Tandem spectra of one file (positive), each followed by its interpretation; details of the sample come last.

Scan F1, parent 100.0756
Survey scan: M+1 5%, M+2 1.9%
[87.068(999); 61.040(538); 72.045(299) (C3H6NO+ (C2H4 lost)); 58.066(131) (C3H8N+ (C2H2O lost)); 61.029(71)]
-> Ion formula C5H10NO+; adduct and structure open. Confidence 0.90. RT 2.1 min. Energy setting: 53.

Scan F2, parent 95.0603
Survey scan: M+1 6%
[54.034(999) (C3H4N+ (C2H3N lost)); 55.042(32)]
-> Ion formula C5H7N2+; adduct and structure open. Confidence 1.00. RT 1.2 min. Energy setting: 53.

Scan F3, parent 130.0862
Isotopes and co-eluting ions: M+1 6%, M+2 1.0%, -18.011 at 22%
[88.039(999) (C3H6NO2+ (C3H6 lost)); 71.013(821) (C3H3O2+ (C3H9N lost)); 57.070(116) (C4H9+ (C2H3NO2 lost)); 74.096(81) (C4H12N+ (C2O2 lost)); 85.040(75); 70.029(46) (C3H4NO+ (C3H8O lost)); 60.056(22); 89.079(22)]
-> Likely formula C6H11NO2 ([M+H]+, ion C6H12NO2+). Confidence 0.95. RT 1.6 min. Energy setting: 53.
Possible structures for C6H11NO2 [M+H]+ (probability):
- CC(C)NC(=O)C=CO (in silico): 0.09
- 3-propoxyprop-2-enamide, CCCOC=CC(N)=O: 0.03
- 3-hydroxy-N-propylprop-2-enamide, CCCNC(=O)C=CO: 0.03
- not listed: 0.85

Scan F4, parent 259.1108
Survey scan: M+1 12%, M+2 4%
[58.995(999) (C2H3S+); 61.011(848) (C2H5S+); 72.044(726) (C3H6NO+); 243.079(638) (C10H15N2O3S+ (CH4 lost)); 116.017(620) (C4H6NOS+); 88.022(609) (C3H6NS+); 86.006(601) (C3H4NS+); 132.048(371) (C5H10NOS+); 142.087(329) (C7H12NO2+); 55.055(263) (C4H7+); 70.065(249) (C4H8N+); 67.054(245) (C5H7+); 58.065(205) (C3H8N+); 92.004(204); 57.070(188) (C4H9+); 140.053(172) (C7H10NS+); 114.037(163) (C5H8NS+); 73.065(155) (C4H9O+); 112.076(141) (C6H10NO+); 143.027(141) (C5H7N2OS+); 99.027(138) (C5H7S+); 101.022(127)]
-> Best ion formula, uncertain: C11H19N2O3S+. Confidence 0.54. RT 1.5 min. Energy setting: 53.

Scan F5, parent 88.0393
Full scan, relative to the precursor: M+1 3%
[71.013(999) (C3H3O2+ (NH3 lost)); 88.039(268) (C3H6NO2+ precursor); 70.065(117); 76.904(22)]
-> Ion formula C3H6NO2+; adduct and structure open. Confidence 1.00. RT 1.2 min. Energy setting: 53.

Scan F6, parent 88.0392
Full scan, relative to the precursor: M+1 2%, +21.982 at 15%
[71.013(999) (C3H3O2+ (NH3 lost)); 88.039(269) (C3H6NO2+ precursor); 70.065(158)]
-> Ion formula C3H6NO2+; adduct and structure open. Confidence 1.00. RT 2.0 min. Energy setting: 53.

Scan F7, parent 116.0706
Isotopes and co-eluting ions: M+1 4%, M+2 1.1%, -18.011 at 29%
[71.013(999) (C3H3O2+ (C2H7N lost)); 88.039(874) (C3H6NO2+ (C2H4 lost)); 70.065(243) (C4H8N+ (CH2O2 lost)); 116.071(170) (C5H10NO2+ precursor); 70.029(54) (C3H4NO+ (C2H6O lost)); 92.005(40); 50.066(31)]
-> Likely formula C5H9NO2 ([M+H]+, ion C5H10NO2+). Confidence 0.97. RT 2.0 min. Energy setting: 53.

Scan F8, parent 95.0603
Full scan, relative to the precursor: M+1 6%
[54.034(999) (C3H4N+ (C2H3N lost)); 55.042(27)]
-> Ion formula C5H7N2+; adduct and structure open. Confidence 0.97. RT 1.5 min. Energy setting: 53.

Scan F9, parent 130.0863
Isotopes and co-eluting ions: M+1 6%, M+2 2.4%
[88.039(999) (C3H6NO2+ (C3H6 lost)); 71.013(744) (C3H3O2+ (C3H9N lost)); 57.070(114) (C4H9+ (C2H3NO2 lost)); 74.096(97) (C4H12N+ (C2O2 lost)); 85.040(50); 70.029(41) (C3H4NO+ (C3H8O lost)); 53.003(22); 71.061(20)]
-> Likely formula C6H11NO2 ([M+H]+, ion C6H12NO2+). Confidence 0.95. RT 2.4 min. Energy setting: 53.
Possible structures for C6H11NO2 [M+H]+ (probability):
- CC(C)NC(=O)C=CO (in silico): 0.09
- 3-propoxyprop-2-enamide, CCCOC=CC(N)=O: 0.03
- 3-hydroxy-N-propylprop-2-enamide, CCCNC(=O)C=CO: 0.03
- not listed: 0.85

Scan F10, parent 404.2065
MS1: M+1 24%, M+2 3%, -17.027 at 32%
[105.070(999) (C8H9+); 388.184(722); 106.073(507); 93.070(409) (C7H9+); 95.049(390) (C6H7O+); 91.054(346) (C7H7+); 121.065(317) (C8H9O+); 69.034(212) (C4H5O+); 94.073(191); 79.054(177) (C6H7+); 122.068(172); 92.058(159); 96.052(114); 55.055(103) (C4H7+); 105.045(101); 85.029(96) (C4H5O2+); 83.049(85) (C5H7O+); 268.126(79); 53.039(70) (C4H5+); 70.037(65); 81.033(64) (C5H5O+); 267.122(61) (C14H19O5+)]
-> Likely formula C22H26O6 ([M+NH4]+, ion C22H30NO6+). Confidence 0.92. RT 1.0 min. Energy setting: 53.
Possible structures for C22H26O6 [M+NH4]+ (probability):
- Cc1ccc(C2OC3COC(c4ccc(C)cc4)OC3C(C(O)CO)O2)cc1: 0.32
- CC1(c2ccccc2)OC2COC(C)(c3ccccc3)OC2C(C(O)CO)O1: 0.06
- Cc1ccccc1C1OC2COC(c3ccccc3C)OC2C(C(O)CO)O1: 0.05
- Cc1ccc(C2OCC(C(O)C(O)C3COC(c4ccc(C)cc4)O3)O2)cc1: 0.04
- Cc1ccc(C2OCC(C3OC(c4ccc(C)cc4)OC3C(O)CO)O2)cc1: 0.04
- not listed: 0.49

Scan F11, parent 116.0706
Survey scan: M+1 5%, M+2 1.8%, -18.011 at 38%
[71.013(999) (C3H3O2+ (C2H7N lost)); 88.039(991) (C3H6NO2+ (C2H4 lost)); 70.065(210) (C4H8N+ (CH2O2 lost)); 116.071(146) (C5H10NO2+ precursor); 92.000(95); 92.005(48); 56.065(35)]
-> Likely formula C5H9NO2 ([M+H]+, ion C5H10NO2+). Confidence 0.96. RT 1.7 min. Energy setting: 53.

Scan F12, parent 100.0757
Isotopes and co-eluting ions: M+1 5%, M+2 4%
[87.068(999); 72.045(400) (C3H6NO+ (C2H4 lost)); 61.040(214); 58.065(74) (C3H8N+ (C2H2O lost)); 92.002(42)]
-> Ion formula C5H10NO+; adduct and structure open. Confidence 0.94. RT 1.3 min. Energy setting: 53.
Possible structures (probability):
- Butyl isocyanate, CCCCN=C=O as [M+H]+: 0.27
- acetyl-ethyl-methylideneazanium, C=[N+](CC)C(C)=O as [M]+: 0.15
- C#[N+]OCCCC as [M]+ (in silico): 0.03
- not listed: 0.55

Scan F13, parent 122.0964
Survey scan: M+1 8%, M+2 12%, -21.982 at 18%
[122.097(999) (C8H12N+ precursor); 105.070(92) (C8H9+ (NH3 lost)); 79.054(74) (C6H7+ (C2H5N lost)); 107.073(62) (C7H9N+•); 92.000(41); 53.938(33)]
-> Likely formula C8H11N ([M+H]+, ion C8H12N+). Likely class: Benzene and substituted derivatives. Confidence 0.92. RT 1.3 min. Energy setting: 53.
Possible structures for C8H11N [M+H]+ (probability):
- 2,5-Xylidine, Cc1ccc(C)c(N)c1: 0.15
- 3,5-Xylidine, Cc1cc(C)cc(N)c1: 0.08
- 2,6-Xylidine, Cc1cccc(C)c1N: 0.06
- 2,3-Xylidine, Cc1cccc(N)c1C: 0.04
- not listed: 0.67

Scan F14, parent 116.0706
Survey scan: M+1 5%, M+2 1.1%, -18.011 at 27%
[88.039(999) (C3H6NO2+ (C2H4 lost)); 71.013(910) (C3H3O2+ (C2H7N lost)); 70.065(268) (C4H8N+ (CH2O2 lost)); 116.071(191) (C5H10NO2+ precursor)]
-> Likely formula C5H9NO2 ([M+H]+, ion C5H10NO2+). Confidence 0.97. RT 2.4 min. Energy setting: 53.

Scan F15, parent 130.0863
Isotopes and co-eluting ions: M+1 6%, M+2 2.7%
[88.039(999) (C3H6NO2+ (C3H6 lost)); 71.013(758) (C3H3O2+ (C3H9N lost)); 85.040(127); 57.070(105) (C4H9+ (C2H3NO2 lost)); 74.097(78) (C4H12N+ (C2O2 lost)); 70.029(36)]
-> Likely formula C6H11NO2 ([M+H]+, ion C6H12NO2+). Confidence 0.95. RT 2.0 min. Energy setting: 53.
Possible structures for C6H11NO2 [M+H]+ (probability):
- CC(C)NC(=O)C=CO (in silico): 0.09
- 3-propoxyprop-2-enamide, CCCOC=CC(N)=O: 0.03
- 3-hydroxy-N-propylprop-2-enamide, CCCNC(=O)C=CO: 0.03
- not listed: 0.85

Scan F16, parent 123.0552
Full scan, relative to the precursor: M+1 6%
[123.055(999) (C6H7N2O+ precursor); 80.050(475) (C5H6N+ (HNCO lost)); 96.044(170) (C5H6NO+ (HCN lost)); 53.039(45) (C4H5+ (C2H2N2O lost)); 78.034(33) (C5H4N+ (CH3NO lost)); 95.060(24); 106.029(10) (C6H4NO+ (NH3 lost))]
-> Nicotinamide, C6H6N2O, [M+H]+, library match (level 2). SMILES c1ccc(C(N)=O)cn1. RT 1.9 min. Energy setting: 53.

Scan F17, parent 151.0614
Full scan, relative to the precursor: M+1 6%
[151.062(999) (C6H7N4O+ precursor); 110.035(126) (C4H4N3O+ (C2H3N lost)); 94.040(100) (C4H4N3+ (C2H3NO lost)); 55.029(70) (C2H3N2+ (C4H4N2O lost)); 133.051(63) (C6H5N4+ (H2O lost)); 108.056(41) (C5H6N3+ (HNCO lost)); 113.964(39); 146.995(37); 119.864(33); 54.060(27)]
-> Ion formula C6H7N4O+; adduct and structure open. Confidence 1.00. RT 1.8 min. Energy setting: 53.

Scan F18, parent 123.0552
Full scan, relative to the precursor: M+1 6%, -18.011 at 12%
[123.055(999) (C6H7N2O+ precursor); 80.050(417) (C5H6N+ (HNCO lost)); 92.003(150); 96.045(142) (C5H6NO+ (HCN lost)); 95.060(70); 78.034(56) (C5H4N+ (CH3NO lost)); 53.039(49) (C4H5+ (C2H2N2O lost)); 68.049(20) (C4H6N+ (C2HNO lost))]
-> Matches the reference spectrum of Nicotinamide. Formula C6H6N2O, ion [M+H]+, structure C(N)(=O)c1cccnc1. Belongs to Pyridines and derivatives. RT 2.3 min. Energy setting: 53.

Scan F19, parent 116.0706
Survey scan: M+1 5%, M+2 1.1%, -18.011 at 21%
[71.013(999) (C3H3O2+ (C2H7N lost)); 88.039(883) (C3H6NO2+ (C2H4 lost)); 116.071(148) (C5H10NO2+ precursor); 70.065(137) (C4H8N+ (CH2O2 lost)); 70.029(27)]
-> Likely formula C5H9NO2 ([M+H]+, ion C5H10NO2+). Confidence 0.97. RT 1.2 min. Energy setting: 53.

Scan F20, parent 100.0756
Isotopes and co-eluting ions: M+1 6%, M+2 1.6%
[87.068(999); 61.040(595); 72.044(462) (C3H6NO+ (C2H4 lost)); 58.065(95) (C3H8N+ (C2H2O lost)); 60.045(68) (C2H6NO+ (C3H4 lost)); 70.065(58) (C4H8N+ (CH2O lost)); 86.060(57) (C4H8NO+ (CH2 lost))]
-> Ion formula C5H10NO+; adduct and structure open. Confidence 0.90. RT 1.8 min. Energy setting: 53.

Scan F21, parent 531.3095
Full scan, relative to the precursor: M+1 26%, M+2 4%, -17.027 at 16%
[514.285(999) (C26H44NO7S+ (NH3 lost)); 126.022(264) (C2H8NO3S+); 531.307(259) (C26H47N2O7S+ precursor); 91.054(200) (C7H7+); 496.275(198); 105.070(190) (C8H9+); 79.054(174) (C6H7+); 142.078(163) (C11H10+•); 227.143(143) (C16H19O+); 235.147(131) (C10H23N2O2S+); 129.070(126) (C10H9+); 143.086(120) (C11H11+); 153.070(113); 309.774(111); 55.054(107) (C4H7+); 155.087(107); 169.101(106) (C13H13+); 157.101(105) (C12H13+); 208.783(98); 181.100(97) (C6H17N2O2S+); 141.070(97) (C11H9+); 241.159(94) (C17H21O+)]
-> Best formula C26H43NO7S as [M+NH4]+; not identified further. RT 2.2 min. Energy setting: 53.

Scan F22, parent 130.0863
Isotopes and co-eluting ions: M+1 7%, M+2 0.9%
[88.039(999) (C3H6NO2+ (C3H6 lost)); 71.013(843) (C3H3O2+ (C3H9N lost)); 85.040(239); 74.097(54) (C4H12N+ (C2O2 lost)); 57.070(47) (C4H9+ (C2H3NO2 lost)); 70.029(31)]
-> Ion formula C6H12NO2+; adduct and structure open. Confidence 1.00. RT 1.2 min. Energy setting: 53.

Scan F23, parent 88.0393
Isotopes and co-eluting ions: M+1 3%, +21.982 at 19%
[71.013(999) (C3H3O2+ (NH3 lost)); 88.039(334) (C3H6NO2+ precursor); 70.065(175); 60.081(45); 50.919(35)]
-> Ion formula C3H6NO2+; adduct and structure open. Confidence 1.00. RT 1.7 min. Energy setting: 53.

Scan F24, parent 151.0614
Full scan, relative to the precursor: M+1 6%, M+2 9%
[151.062(999) (C6H7N4O+ precursor); 110.035(149) (C4H4N3O+ (C2H3N lost)); 110.020(91); 94.040(85) (C4H4N3+ (C2H3NO lost)); 55.029(82) (C2H3N2+ (C4H4N2O lost)); 82.040(68) (C3H4N3+ (C3H3NO lost)); 87.004(64); 133.051(57) (C6H5N4+ (H2O lost)); 113.964(41); 72.937(38); 106.040(35) (C5H4N3+ (CH3NO lost)); 79.029(35) (C4H3N2+ (C2H4N2O lost)); 69.045(30) (C3H5N2+ (C3H2N2O lost)); 89.946(28)]
-> Ion formula C6H7N4O+; adduct and structure open. Confidence 1.00. RT 2.1 min. Energy setting: 53.

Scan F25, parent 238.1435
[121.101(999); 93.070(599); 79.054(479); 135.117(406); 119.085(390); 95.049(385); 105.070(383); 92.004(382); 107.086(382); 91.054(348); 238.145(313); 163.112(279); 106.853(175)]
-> No annotation. RT 1.5 min. Energy setting: 53.

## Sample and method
Instrument: Thermo Q Exactive Orbitrap
Study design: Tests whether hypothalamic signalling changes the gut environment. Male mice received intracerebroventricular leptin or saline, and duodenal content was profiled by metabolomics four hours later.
Run type: pooled QC
This injection: sample source: Quality Control; chromatography: HILIC; Merck SeQuant ZIC-HILIC (150 x 2.1 mm, 5 µm); material: Duodenum; treatment group: Quality Control
Title: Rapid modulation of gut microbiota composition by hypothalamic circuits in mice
